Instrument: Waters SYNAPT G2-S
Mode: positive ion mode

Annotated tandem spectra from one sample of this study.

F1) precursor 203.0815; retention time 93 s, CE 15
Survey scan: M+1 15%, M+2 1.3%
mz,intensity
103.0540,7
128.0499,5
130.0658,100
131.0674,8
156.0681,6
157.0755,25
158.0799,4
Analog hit: 2-Phenyl-1H-imidazole-4-carboxylic acid | O=C(O)c1cnc(-c2ccccc2)[nH]1 | [M+H]+ | delta +14.0157 | +CH2. Formula C11H10N2O2, [M+H]+. Treat the relationship as a lead only.
Assigned peaks: 103.0540 = C8H7+ (loss of C3H4N2O2) | 128.0499 = C9H6N+ (loss of C2H5NO2) | 130.0658 = C9H8N+ (loss of C2H3NO2) | 157.0755 = C10H9N2+ (loss of CH2O2)

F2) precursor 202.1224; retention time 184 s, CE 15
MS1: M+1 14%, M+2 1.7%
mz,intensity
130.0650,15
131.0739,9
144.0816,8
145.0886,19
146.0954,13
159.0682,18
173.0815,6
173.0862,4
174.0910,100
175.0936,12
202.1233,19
Ion formula C13H16NO+; adduct and structure open.
Assigned peaks: 130.0650 = C9H8N+ (loss of C4H8O) | 144.0816 = C10H10N+ (loss of C3H6O) | 146.0954 = C10H12N+ (loss of C3H4O) | 174.0910 = C11H12NO+ (loss of C2H4) | 202.1233 = precursor

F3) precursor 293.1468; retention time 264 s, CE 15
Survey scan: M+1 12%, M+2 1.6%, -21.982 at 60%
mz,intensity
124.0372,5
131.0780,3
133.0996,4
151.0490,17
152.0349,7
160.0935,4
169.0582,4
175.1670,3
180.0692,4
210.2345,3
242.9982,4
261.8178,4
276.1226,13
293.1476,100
Ion formula C13H22N2NaO4+; adduct and structure open. Likely class: Carboxylic acids and derivatives.
Assigned peaks: 124.0372 = C4H7NNaO2+ (loss of C9H15NO2) | 152.0349 = C7H6NO3+ (loss of C6H16NNaO) | 169.0582 = C5H10N2NaO3+ (loss of C8H12O) | 276.1226 = C13H19NNaO4+ (loss of NH3) | 293.1476 = precursor

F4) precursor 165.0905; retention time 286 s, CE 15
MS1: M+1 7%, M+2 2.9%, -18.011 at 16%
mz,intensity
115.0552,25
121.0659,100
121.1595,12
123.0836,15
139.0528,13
Ion formula C10H13O2+; adduct and structure open.
Assigned peaks: 115.0552 = C9H7+ (loss of CH6O2) | 121.0659 = C8H9O+ (loss of C2H4O)
Chance of each structure for C10H12O2 [M+H]+: 0.09 spiro[1,3-dioxolane-2,3'-2,6-dihydro-1H-pentalene], C1=CC2=C(C1)CCC21OCCO1 | 0.06 1-(3-ethenylphenoxy)ethanol, C=Cc1cccc(OC(C)O)c1 | 0.05 Anethole oxide, COc1ccc(C2OC2C)cc1 | 0.80 other

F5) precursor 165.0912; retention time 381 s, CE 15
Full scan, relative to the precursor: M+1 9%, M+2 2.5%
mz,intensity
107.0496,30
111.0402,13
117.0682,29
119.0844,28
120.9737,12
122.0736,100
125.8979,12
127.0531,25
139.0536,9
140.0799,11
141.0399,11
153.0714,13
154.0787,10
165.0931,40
Ion formula C10H13O2+; adduct and structure open.
Assigned peaks: 107.0496 = C7H7O+ (loss of C3H6O) | 119.0844 = C9H11+ (loss of CH2O2) | 165.0931 = precursor
Chance of each structure for C10H12O2 [M+H]+: 0.07 Thymoquinone, CC1=CC(=O)C(C(C)C)=CC1=O | 0.06 3,7,7-Trimethyl-bicyclo[4.1.0]hept-3-ene-2,5-dione, CC1=CC(=O)C2C(C1=O)C2(C)C | 0.05 (3,4,5-trimethylphenyl) formate, Cc1cc(OC=O)cc(C)c1C | 0.82 other

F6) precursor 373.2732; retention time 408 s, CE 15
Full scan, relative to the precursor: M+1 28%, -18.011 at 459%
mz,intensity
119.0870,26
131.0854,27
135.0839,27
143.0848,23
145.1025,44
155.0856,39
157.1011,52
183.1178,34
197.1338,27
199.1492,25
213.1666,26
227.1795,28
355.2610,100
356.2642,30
Ion formula C24H37O3+; adduct and structure open. Likely class: Steroids and steroid derivatives.
Assigned peaks: 119.0870 = C9H11+ | 131.0854 = C10H11+ | 143.0848 = C11H11+ | 145.1025 = C11H13+ | 155.0856 = C12H11+ | 157.1011 = C12H13+ | 183.1178 = C14H15+ (loss of C10H22O3) | 197.1338 = C15H17+ (loss of C9H20O3) | 199.1492 = C15H19+ (loss of C9H18O3) | 227.1795 = C17H23+ (loss of C7H14O3) | 355.2610 = C24H35O2+ (loss of H2O)
